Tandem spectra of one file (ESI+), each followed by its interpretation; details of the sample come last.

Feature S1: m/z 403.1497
25-100%: 252.1016 [C16H14NO2+] 281.0804 [C17H13O4+] 294.1120 [C18H16NO3+] 298.1062 [C17H16NO4+] 340.1180 [C19H18NO5+ (loss of CH5NO2)]. 0-25%: 235.0755 [C16H11O2+] 239.0699 [C15H11O3+] 297.1225 [C17H17N2O3+] 343.1294 [C18H19N2O5+ (loss of C2H4O2)] 403.1540 [precursor].
Annotation?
Best ion formula, uncertain: C20H23N2O7+. Estimated probability 0.69. RT 1.7 min.
Structure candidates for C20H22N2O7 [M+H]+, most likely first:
- CC(=O)NC(Cc1ccc(O)c(-c2cc(CC(N)C(=O)O)ccc2O)c1)C(=O)O (in silico), p=0.12
- not listed, p=0.88

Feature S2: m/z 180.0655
25-100%: 135.0441 [C8H7O2+ (loss of CH3NO)] 163.0390 [C9H7O3+ (loss of NH3)]. 0-25%: 56.9653 73.0287 [C3H5O2+] 111.9684 129.9791 164.0420 180.0656 [precursor].
Annotation?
Composition C9H10NO3+; not identified further. Estimated probability 0.95. RT 1.6 min.

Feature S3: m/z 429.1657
25-100%: 253.1335 [C16H17N2O+] 295.1437 [C18H19N2O2+] 299.1384 [C17H19N2O3+] 341.1500 [C19H21N2O4+ (loss of C3H4O3)]. 0-25%: 282.1122 [C17H16NO3+] 287.1382 [C16H19N2O3+] 323.1394 [C19H19N2O3+] 342.1550 383.1614 [C21H23N2O5+ (loss of CH2O2)] 387.1554 [C20H23N2O6+ (loss of C2H2O)].
What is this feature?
C22H25N2O7+; most likely C22H24N2O7 as [M+H]+. No structure assigned. Class: Carboxylic acids and derivatives. Estimated probability 0.94. RT 2.1 min.

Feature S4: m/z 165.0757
25-100%: 57.0340 [C3H5O+] 69.0338 [C4H5O+ (loss of C2H8O4)] 83.0493 [C5H7O+ (loss of CH6O4)] 85.0285 [C4H5O2+ (loss of C2H8O3)]. 0-25%: 61.0288 [C2H5O2+] 99.0440 [C5H7O2+ (loss of CH6O3)] 111.0441 [C6H7O2+ (loss of 3 H2O)] 120.0808 147.0652 [C6H11O4+ (loss of H2O)] 165.0759 [precursor].
What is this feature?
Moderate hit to Mannitol, OCC(O)C(O)C(O)C(O)CO; C6H14O6 as [M+H-H2O]+. The formula is firmer than the structure. Regioisomers cannot be ruled out by MS2. Compound class: Organic oxygen compounds / Organooxygen compounds. RT 0.6 min.

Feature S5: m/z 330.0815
25-100%: 203.0335 [C11H7O4+] 205.0495 [C11H9O4+] 231.0294 [C12H7O5+ (loss of CH9NO4)] 249.0399 [C12H9O6+ (loss of CH7NO3)] 277.0335 [C13H9O7+ (loss of 2 H2O + NH3)] 295.0442 [C13H11O8+ (loss of H2O + NH3)]. 0-25%: 175.0395 [C10H7O3+] 177.0551 [C10H9O3+] 251.0544 [C12H11O6+ (loss of CH5NO3)] 259.0241 [C13H7O6+ (loss of H9NO3)].
What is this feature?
Composition C13H16NO9+; not identified further. Estimated probability 1.00. RT 1.4 min.

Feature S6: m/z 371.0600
25-100%: 89.0599 [C4H9O2+] 133.0862 155.0339 [C7H7O4+] 211.0233 [C9H7O6+] 229.0342 [C9H9O7+] 265.0344 [C12H9O7+]. 0-25%: 91.0571 179.0332 [C9H7O4+] 235.0230 [C11H7O6+] 287.0176.
Identity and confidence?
Composition C15H15O11+; not identified further. Estimated probability 0.94. RT 0.7 min.

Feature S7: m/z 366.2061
25-100%: 114.0549 [C5H8NO2+] 191.0848 [C15H11+] 303.1375 [C21H19O2+ (loss of C2H9NO)]. 0-25%: 89.0599 90.9767 120.0477 149.0741 303.1662.
Best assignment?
The ion is best explained as C23H28NO3+. RT 1.8 min.

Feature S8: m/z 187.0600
25-100%: 127.0390 [C6H7O3+ (loss of C2H4O2)]. 0-25%: 55.9349 67.0182 [C4H3O+] 105.9349 141.0547 [C7H9O3+ (loss of CH2O2)] 155.0341 163.9403 169.0496 [C8H9O4+ (loss of H2O)] 181.9505 187.0602 [precursor].
Which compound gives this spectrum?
C8H11O5+; most likely C8H10O5 as [M+H]+. No structure assigned. Estimated probability 0.91. RT 0.6 min.
Structure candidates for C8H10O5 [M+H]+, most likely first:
- methyl 2-(3-methoxy-5-oxo-2H-furan-2-yl)acetate, COC(=O)CC1OC(=O)C=C1OC, p=0.17
- Kjellmanianone, COC(=O)C1(O)CC(OC)=CC1=O, p=0.10
- COC(=O)C1CC(OC)=CC(=O)O1 (in silico), p=0.04
- methyl 2-(4-hydroxy-3-methyl-5-oxo-2H-furan-2-yl)acetate, COC(=O)CC1OC(=O)C(O)=C1C, p=0.04
- not listed, p=0.65

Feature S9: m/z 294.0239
25-100%: 248.0182 [C11H6NO6+ (loss of CH2O2)] 276.0132 294.0234 [precursor]. 0-25%: 56.9654 77.9714 180.8668 209.0324 215.0192 220.0242 [C10H6NO5+ (loss of C2H2O3)] 277.0166.
Best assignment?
Formula C12H7NO8 ([M+H]+), rings plus double bonds: 10. No structure assigned. RT 1.7 min.

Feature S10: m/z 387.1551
25-100%: 253.1333 [C16H17N2O+] 282.1117 [C17H16NO3+] 295.1433 [C18H19N2O2+ (loss of C2H4O4)] 299.1382 [C17H19N2O3+ (loss of C3H4O3)] 341.1497 [C19H21N2O4+ (loss of CH2O2)]. 0-25%: 236.1072 [C16H14NO+] 238.1225 [C16H16NO+] 254.1152 [C13H18O5+•] 328.1183 [C18H18NO5+ (loss of C2H5NO)] 345.1451 [C18H21N2O5+ (loss of C2H2O)].
What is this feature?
C20H23N2O6+; most likely C20H22N2O6 as [M+H]+. No structure assigned. Class: Carboxylic acids and derivatives. Estimated probability 0.91. RT 1.6 min.

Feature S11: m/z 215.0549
25-100%: 84.9597 127.0389 [C6H7O3+ (loss of C3H4O3)] 183.0291 [C8H7O5+ (loss of CH4O)]. 0-25%: 99.0441 [C5H7O2+] 149.9404 155.0341 [C7H7O4+ (loss of C2H4O2)] 156.0656 176.9386 184.0604 204.9333.
Annotation?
C9H11O6+; most likely C9H10O6 as [M+H]+. No structure assigned. Estimated probability 0.94. RT 1.5 min.
Structure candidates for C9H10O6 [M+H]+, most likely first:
- COC(=O)C=C1OC(=O)C(OC)=C1OC (in silico), p=0.09
- COC1=C(O)C(=O)C(OC)=C(OC)C1=O (in silico), p=0.03
- not listed, p=0.88

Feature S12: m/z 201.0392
25-100%: 169.0132 [C7H5O5+ (loss of CH4O)]. 0-25%: 55.9349 81.0700 128.9508 131.9741 146.9613 155.9744 170.0164 177.9566 201.0393 [precursor].
Annotation?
C8H9O6+; most likely C8H8O6 as [M+H]+. No structure assigned. Estimated probability 0.98. RT 1.5 min.
Structure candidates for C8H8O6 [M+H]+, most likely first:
- COC(=O)c1cc(O)c(C(=O)OC)o1 (in silico), p=0.04
- COC(=O)c1occ(O)c1C(=O)OC (in silico), p=0.03
- COC(=O)c1cc(O)oc1C(=O)OC (in silico), p=0.03
- not listed, p=0.90

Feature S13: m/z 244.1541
25-100%: 85.0284 [C4H5O2+] 185.0817 [C9H13O4+ (loss of C3H9N)] 244.1539 [precursor]. 0-25%: 60.0812 152.0708 180.0655 195.0656 198.0767 220.9058 238.7549.
Identity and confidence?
acylcarnitine; CAR 5:1; C12H21NO4; [M+H]+. RT 1.0 min.

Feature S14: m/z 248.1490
25-100%: 85.0285 [C4H5O2+] 248.1492 [precursor]. 0-25%: 60.0812 [C3H10N+] 87.0441 103.0390 [C4H7O3+] 144.1020 [C7H14NO2+] 145.0494 189.0244 189.0758 [C8H13O5+ (loss of C3H9N)] 242.9509.
Identity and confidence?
Lipid CAR 4:0;O (C11H21NO5, [M+H]+), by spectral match. Only the carbons, unsaturation and extra oxygens of the chain are known. Compound class: acylcarnitine. RT 0.4 min.

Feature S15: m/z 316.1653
25-100%: 173.1074 [C11H13N2+] 185.0922 [C8H13N2O3+]. 0-25%: 70.0653 [C4H8N+] 114.0553 [C5H8NO2+] 132.0808 [C9H10N+] 139.0865 [C7H11N2O+] 144.0807 [C10H10N+] 174.1103 285.1235 [C16H17N2O3+ (loss of CH5N)] 316.1650 [precursor].
What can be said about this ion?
C17H22N3O3+; most likely C17H21N3O3 as [M+H]+. No structure assigned. Class: Carboxylic acids and derivatives. Estimated probability 1.00. RT 1.9 min.
Structure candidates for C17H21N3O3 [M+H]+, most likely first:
- CNC(Cc1c[nH]c2ccccc12)C(=O)N1CCCC1C(=O)O (in silico), p=0.17
- not listed, p=0.83

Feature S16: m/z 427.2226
25-100%: 109.1013 [C8H13+] 427.2227 [precursor]. 0-25%: 181.1009 [C14H13+] 235.1482 [C18H19+] 251.0548 283.1686 [C19H23O2+] 287.1386 [C16H19N2O3+] 383.2338 [C23H31N2O3+ (loss of CO2)] 409.2130 [C24H29N2O4+ (loss of H2O)] 410.1978 [C24H28NO5+ (loss of NH3)].
What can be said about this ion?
Composition C24H31N2O5+; not identified further. Estimated probability 0.97. RT 2.1 min.

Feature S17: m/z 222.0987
25-100%: 73.0290 [C3H5O2+] 165.0648 [C6H7N5O+•] 222.0994 [precursor]. 0-25%: 58.0657 [C3H8N+] 84.9598 89.0600 119.0497 163.0387 166.0722 [C6H8N5O+ (loss of C3H4O)] 178.1229.
What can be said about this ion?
Composition C9H12N5O2+; not identified further. Class: Pteridines and derivatives. Estimated probability 1.00. RT 1.2 min.

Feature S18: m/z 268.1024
25-100%: 75.0443 [C3H7O2+] 85.0284 [C4H5O2+] 99.0078 [C4H3O3+] 103.0391 [C4H7O3+] 113.0233 [C5H5O3+] 125.0233 [C6H5O3+] 136.0618 173.0446 [C7H9O5+ (loss of C2H9NO3)] 187.0236 [C7H7O6+ (loss of C2H11NO2)] 201.0395 [C8H9O6+ (loss of CH9NO2)].
Which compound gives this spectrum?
C9H18NO8+; most likely C9H14O8 as [M+NH4]+. No structure assigned. Estimated probability 0.98. RT 0.9 min.

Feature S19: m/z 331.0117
25-100%: 139.0393 [C7H7O3+] 163.0389 [C9H7O3+] 233.0446 [C12H9O5+ (loss of H2O4S)] 251.0550 [C12H11O6+ (loss of SO3)] 331.0110 [precursor]. 0-25%: 126.0317 165.0543 [C9H9O3+] 167.0339 [C8H7O4+] 191.0347 [C10H7O4+] 234.9608.
What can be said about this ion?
C12H11O9S+; most likely C12H10O9S as [M+H]+. No structure assigned. Class: Organic sulfuric acids and derivatives. Estimated probability 0.97. RT 0.7 min.
Structure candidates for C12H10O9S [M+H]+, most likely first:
- O=S(=O)(O)Oc1cc(O)c(-c2c(O)cc(O)cc2O)c(O)c1, p=0.41
- O=S(=O)(O)Oc1cc(O)cc(O)c1-c1c(O)cc(O)cc1O (in silico), p=0.08
- not listed, p=0.51

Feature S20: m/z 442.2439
25-100%: 424.2332 [C22H34NO7+ (loss of H2O)] 442.2434 [precursor]. 0-25%: 58.0656 [C3H8N+] 91.0544 [C7H7+] 100.1119 [C6H14N+] 117.0700 [C9H9+] 129.0700 [C10H9+] 143.0856 [C11H11+] 144.1023 [C7H14NO2+] 236.1492 [C10H22NO5+].
Best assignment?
Formula only (level 4): ion C22H36NO8+; adduct uncertain. RT 1.9 min.

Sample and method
Source given for the study: environmental samples
MS platform: Q Exactive
Preparation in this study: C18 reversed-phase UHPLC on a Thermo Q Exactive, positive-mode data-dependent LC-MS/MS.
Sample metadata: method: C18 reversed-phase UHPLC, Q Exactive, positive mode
Title: EMP 500 Metabolomics
